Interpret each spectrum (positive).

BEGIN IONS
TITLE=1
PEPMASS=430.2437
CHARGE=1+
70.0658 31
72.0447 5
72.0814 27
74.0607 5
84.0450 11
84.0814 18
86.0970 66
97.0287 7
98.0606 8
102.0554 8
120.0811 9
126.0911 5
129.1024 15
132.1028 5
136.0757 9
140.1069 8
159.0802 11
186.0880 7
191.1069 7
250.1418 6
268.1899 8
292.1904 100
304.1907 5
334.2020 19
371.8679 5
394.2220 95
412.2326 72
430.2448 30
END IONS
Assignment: Ion formula probably C21H36NO8+. Confidence 0.54. Eluted at 2.4 min.

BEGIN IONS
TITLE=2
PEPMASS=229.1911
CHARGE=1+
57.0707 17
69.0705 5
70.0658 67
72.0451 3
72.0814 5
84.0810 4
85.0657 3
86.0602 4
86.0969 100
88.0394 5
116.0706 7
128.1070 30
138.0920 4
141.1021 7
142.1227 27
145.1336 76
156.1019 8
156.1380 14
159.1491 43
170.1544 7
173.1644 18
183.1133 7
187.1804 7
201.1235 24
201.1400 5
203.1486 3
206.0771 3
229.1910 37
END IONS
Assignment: C12H25N2O2+; most likely C12H24N2O2 as [M+H]+. No structure assigned. Confidence 0.96. Eluted at 2.5 min.
Structure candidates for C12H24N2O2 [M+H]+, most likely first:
- CCCCC(=O)NCCCCCNC(C)=O (in silico) (0.08)
- CC(=O)NCCCCCNC(=O)CC(C)C (in silico) (0.04)
- other (0.88)

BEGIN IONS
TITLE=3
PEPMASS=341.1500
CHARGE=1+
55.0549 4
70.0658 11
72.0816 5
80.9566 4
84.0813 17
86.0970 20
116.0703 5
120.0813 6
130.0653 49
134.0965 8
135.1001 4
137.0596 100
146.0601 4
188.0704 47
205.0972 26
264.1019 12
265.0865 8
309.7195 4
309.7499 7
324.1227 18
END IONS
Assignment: C19H20N2O4, [M+H]+: COc1cc(CNC(Cc2c[nH]c3ccccc23)C(=O)O)ccc1O or an isomer (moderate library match). Eluted at 2.6 min.

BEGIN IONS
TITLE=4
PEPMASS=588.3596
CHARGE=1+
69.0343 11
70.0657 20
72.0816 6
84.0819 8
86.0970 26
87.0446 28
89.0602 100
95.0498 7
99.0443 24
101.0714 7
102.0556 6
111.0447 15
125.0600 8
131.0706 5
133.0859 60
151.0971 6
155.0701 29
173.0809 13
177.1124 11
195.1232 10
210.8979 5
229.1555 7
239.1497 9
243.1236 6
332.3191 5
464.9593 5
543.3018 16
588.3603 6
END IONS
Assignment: The ion is C26H54NO13+. Confidence 0.93. Eluted at 2.6 min.

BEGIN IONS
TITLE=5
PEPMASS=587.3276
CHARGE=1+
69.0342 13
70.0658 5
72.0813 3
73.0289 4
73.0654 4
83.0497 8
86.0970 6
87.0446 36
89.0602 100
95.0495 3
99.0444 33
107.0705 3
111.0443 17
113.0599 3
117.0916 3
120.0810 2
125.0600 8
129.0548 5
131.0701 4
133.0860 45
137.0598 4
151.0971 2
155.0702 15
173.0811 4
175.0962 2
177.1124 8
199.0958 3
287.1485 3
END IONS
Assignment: The ion is C26H51O14+. Confidence 0.97. Eluted at 2.7 min.

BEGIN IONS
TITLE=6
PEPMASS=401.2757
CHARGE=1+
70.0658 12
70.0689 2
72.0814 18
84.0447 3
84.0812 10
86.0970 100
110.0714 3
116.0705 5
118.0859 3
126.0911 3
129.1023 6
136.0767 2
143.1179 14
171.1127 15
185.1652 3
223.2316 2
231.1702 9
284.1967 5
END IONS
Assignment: C19H37N4O5+; most likely C19H36N4O5 as [M+H]+. No structure assigned. Likely class: Polypeptides. Confidence 0.97. Eluted at 2.7 min.

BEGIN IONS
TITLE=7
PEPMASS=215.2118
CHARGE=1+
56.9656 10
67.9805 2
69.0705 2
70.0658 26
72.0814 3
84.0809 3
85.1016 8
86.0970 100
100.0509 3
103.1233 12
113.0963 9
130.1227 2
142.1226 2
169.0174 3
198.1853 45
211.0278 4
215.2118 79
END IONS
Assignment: C12H27N2O+; most likely C12H26N2O as [M+H]+. No structure assigned. Confidence 0.96. Eluted at 2.8 min.

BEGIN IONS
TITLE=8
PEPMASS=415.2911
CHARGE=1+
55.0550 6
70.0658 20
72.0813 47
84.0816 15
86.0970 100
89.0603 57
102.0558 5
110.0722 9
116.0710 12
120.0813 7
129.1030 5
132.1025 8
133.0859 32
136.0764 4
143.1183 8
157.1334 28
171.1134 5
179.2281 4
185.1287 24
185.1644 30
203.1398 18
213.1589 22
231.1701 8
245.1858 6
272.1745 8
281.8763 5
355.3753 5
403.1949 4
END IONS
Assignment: C20H39N4O5+; most likely C20H38N4O5 as [M+H]+. No structure assigned. Likely class: Polypeptides. Confidence 0.93. Eluted at 2.8 min.

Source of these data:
Species: Homo sapiens
Mass spectrometer: Q Exactive
Sample: time: visit T2; material: feces; clinical group: rheumatoid arthritis; treatment: anti-inflammatory diet; method: C18 reverse phase, ESI positive, Q Exactive; extract: methanol-water (1:1)
Project: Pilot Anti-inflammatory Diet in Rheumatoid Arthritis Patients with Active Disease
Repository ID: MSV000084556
